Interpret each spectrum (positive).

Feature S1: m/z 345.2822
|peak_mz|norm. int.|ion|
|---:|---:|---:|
|75.044|23||
|79.054|54|C6H7+|
|81.070|1000|C6H9+|
|83.086|393|C6H11+|
|85.101|55|C6H13+|
|91.864|25||
|93.070|21||
|95.086|949|C7H11+|
|97.101|369|C7H13+|
|104.993|24||
|105.037|50|C4H9OS+|
|109.101|519|C8H13+|
|111.117|176|C8H15+|
|123.117|244|C9H15+|
|125.133|43|C9H17+|
|137.132|79|C10H17+|
|151.148|30||
|327.269|41||
|345.282|441|precursor|
Annotation?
Formula C20H40O2S ([M+H]+), rings plus double bonds: 1. No structure assigned. Eluted at 418 s.

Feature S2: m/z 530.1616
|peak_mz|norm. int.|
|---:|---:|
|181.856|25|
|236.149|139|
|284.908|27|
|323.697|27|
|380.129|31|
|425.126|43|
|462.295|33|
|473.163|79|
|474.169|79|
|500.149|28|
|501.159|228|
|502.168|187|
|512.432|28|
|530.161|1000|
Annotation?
Unknown. Eluted at 418 s.

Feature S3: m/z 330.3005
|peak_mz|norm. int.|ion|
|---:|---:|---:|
|81.070|357|C6H9+|
|83.086|318|C6H11+|
|95.086|222|C7H11+|
|97.101|403|C7H13+|
|109.101|249|C8H13+|
|111.117|216|C8H15+|
|119.086|106|C9H11+|
|121.101|147|C9H13+|
|123.117|263|C9H15+|
|125.132|105|C9H17+|
|133.101|136|C10H13+|
|141.127|496|C9H17O+|
|149.132|123|C11H17+|
|161.133|141|C12H17+|
|163.148|124|C12H19+|
|245.227|352|C18H29+|
|253.253|121|C17H33O+|
|263.237|362|C18H31O+|
|281.248|224|C18H33O2+|
|289.255|215||
|299.258|1000|C18H35O3+|
|313.273|190|C19H37O3+|
Which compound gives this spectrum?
Composition C19H40NO3+; not identified further. Likely class: Fatty Acyls. (p = 0.98). Eluted at 446 s.

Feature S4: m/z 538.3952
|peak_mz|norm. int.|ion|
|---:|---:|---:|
|75.044|680|C3H7O2+|
|85.101|209|C6H13+|
|93.055|1000|C3H9O3+|
|141.019|30||
|328.270|31||
|345.336|237|C21H45O3+|
|417.735|30||
What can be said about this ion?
C27H56NO9+; most likely C27H52O9 as [M+NH4]+. No structure assigned. Likely class: Organooxygen compounds. (p = 0.99). Eluted at 400 s.
Ranked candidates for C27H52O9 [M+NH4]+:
- CCCCCCCCCCCCCCCCCCOCC(O)COC1OC(C(=O)O)C(O)C(O)C1O (in silico): 0.14
- CCCCCCCCCCCCCCCCCCOCC(CO)OC1OC(C(=O)O)C(O)C(O)C1O (in silico): 0.03
- not listed: 0.83

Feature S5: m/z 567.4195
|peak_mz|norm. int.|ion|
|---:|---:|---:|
|81.070|328|C6H9+|
|93.070|570|C7H9+|
|95.085|308|C7H11+|
|105.070|487|C8H9+|
|107.085|448|C8H11+|
|119.085|1000|C9H11+|
|121.101|414|C9H13+|
|131.085|246|C10H11+|
|133.101|752|C10H13+|
|143.085|287|C11H11+|
|145.101|932|C11H13+|
|147.117|269|C11H15+|
|157.101|550|C12H13+|
|159.117|424|C12H15+|
|169.101|242|C13H13+|
|171.117|297|C13H15+|
|173.132|267|C13H17+|
|175.147|277|C13H19+|
|183.117|273|C14H15+|
|197.132|333|C15H17+|
|209.132|219|C16H17+|
|211.148|206|C16H19+|
What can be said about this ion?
Composition C40H55O2+; not identified further. Likely class: Prenol lipids. (p = 1.00). Eluted at 412 s.

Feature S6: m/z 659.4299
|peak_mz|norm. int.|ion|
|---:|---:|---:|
|105.070|69|C8H9+|
|107.085|104|C8H11+|
|109.101|1000|C8H13+|
|119.085|125|C9H11+|
|121.101|69|C9H13+|
|133.101|65|C10H13+|
|135.080|132|C9H11O+|
|143.085|75|C11H11+|
|145.101|81|C11H13+|
|147.080|122|C10H11O+|
|149.096|79|C10H13O+|
|157.101|112|C12H13+|
|159.081|76|C11H11O+|
|161.096|66|C11H13O+|
|171.117|60|C13H15+|
|183.117|68|C14H15+|
|195.118|58|C15H15+|
|197.132|61|C15H17+|
|199.148|58|C15H19+|
|207.116|57|C16H15+|
|209.132|58|C16H17+|
|213.127|74|C15H17O+|
Annotation?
[M+H]+ of Fucoxanthin (C42H58O6); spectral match. CC(=O)OC1CC(C)(C)C(=C=CC(C)=CC=CC(C)=CC=CC=C(C)C=CC=C(C)C(=O)CC23OC2(C)CC(O)CC3(C)C)C(C)(O)C1. Class: Lipids and lipid-like molecules / Prenol lipids. Eluted at 421 s.

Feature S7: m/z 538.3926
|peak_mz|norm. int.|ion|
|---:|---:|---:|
|75.044|716|C3H7O2+|
|76.052|45||
|85.101|252|C6H13+|
|93.055|1000|C3H9O3+|
|97.889|45||
|328.382|48||
|345.336|233|C21H45O3+|
|407.987|62||
Identity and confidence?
C27H56NO9+; most likely C27H52O9 as [M+NH4]+. No structure assigned. Likely class: Organooxygen compounds. (p = 0.99). Eluted at 407 s.
Ranked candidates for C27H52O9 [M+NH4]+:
- CCCCCCCCCCCCCCCCCCOCC(O)COC1OC(C(=O)O)C(O)C(O)C1O (in silico): 0.14
- CCCCCCCCCCCCCCCCCCOCC(CO)OC1OC(C(=O)O)C(O)C(O)C1O (in silico): 0.03
- not listed: 0.83

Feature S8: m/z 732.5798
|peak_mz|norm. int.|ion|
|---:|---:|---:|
|85.028|61||
|86.097|25||
|95.085|20||
|97.102|22||
|113.060|79|C6H9O2+|
|184.073|219||
|185.077|26||
|186.078|28||
|299.125|21||
|369.301|30|C22H41O4+|
|389.267|54||
|391.283|52|C24H39O4+|
|481.251|20||
|645.506|1000|C40H69O6+|
|658.538|194|C41H72NO5+|
|673.510|28||
|732.585|500|precursor|
Annotation?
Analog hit: DGTS 34:6 | [M+H]+ | delta +4.0313 | +H4. That gives C44H77NO7 ([M+H]+). The formula is firmer than the structure. Eluted at 478 s.

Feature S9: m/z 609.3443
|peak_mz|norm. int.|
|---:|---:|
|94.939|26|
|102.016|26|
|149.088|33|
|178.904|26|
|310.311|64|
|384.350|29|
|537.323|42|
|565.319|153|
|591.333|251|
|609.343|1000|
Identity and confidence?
Unassigned. Eluted at 414 s.

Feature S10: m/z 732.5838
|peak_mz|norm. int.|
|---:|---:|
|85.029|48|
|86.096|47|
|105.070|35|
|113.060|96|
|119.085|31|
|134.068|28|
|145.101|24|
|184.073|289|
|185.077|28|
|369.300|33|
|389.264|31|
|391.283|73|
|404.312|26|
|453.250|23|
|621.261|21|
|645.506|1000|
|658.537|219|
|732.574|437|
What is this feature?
Not annotated. Eluted at 453 s.

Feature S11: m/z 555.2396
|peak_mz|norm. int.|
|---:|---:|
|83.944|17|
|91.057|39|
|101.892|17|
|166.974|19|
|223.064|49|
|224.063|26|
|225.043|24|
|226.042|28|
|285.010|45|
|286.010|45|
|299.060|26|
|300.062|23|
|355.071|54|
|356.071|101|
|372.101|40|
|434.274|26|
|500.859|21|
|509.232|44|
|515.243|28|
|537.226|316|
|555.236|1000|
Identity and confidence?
Unknown. Eluted at 455 s.

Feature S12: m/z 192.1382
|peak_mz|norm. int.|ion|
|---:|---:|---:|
|91.054|33||
|100.076|60|C5H10NO+|
|105.070|33||
|119.049|1000|C8H7O+|
|128.019|60||
|133.065|106|C9H9O+|
|192.138|979|precursor|
Annotation?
Composition C12H18NO+; not identified further. Likely class: Benzene and substituted derivatives. (p = 1.00). Eluted at 465 s.

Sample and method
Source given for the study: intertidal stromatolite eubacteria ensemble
Acquired on: Q Exactive
Preparation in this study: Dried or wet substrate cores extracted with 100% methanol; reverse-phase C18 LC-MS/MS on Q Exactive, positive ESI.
Core depth: bottom
Time: day 2
Method: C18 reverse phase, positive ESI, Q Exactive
Extract: methanol (100%)
Setting: Lower of pool
Material: stromatolite substrate core
Project: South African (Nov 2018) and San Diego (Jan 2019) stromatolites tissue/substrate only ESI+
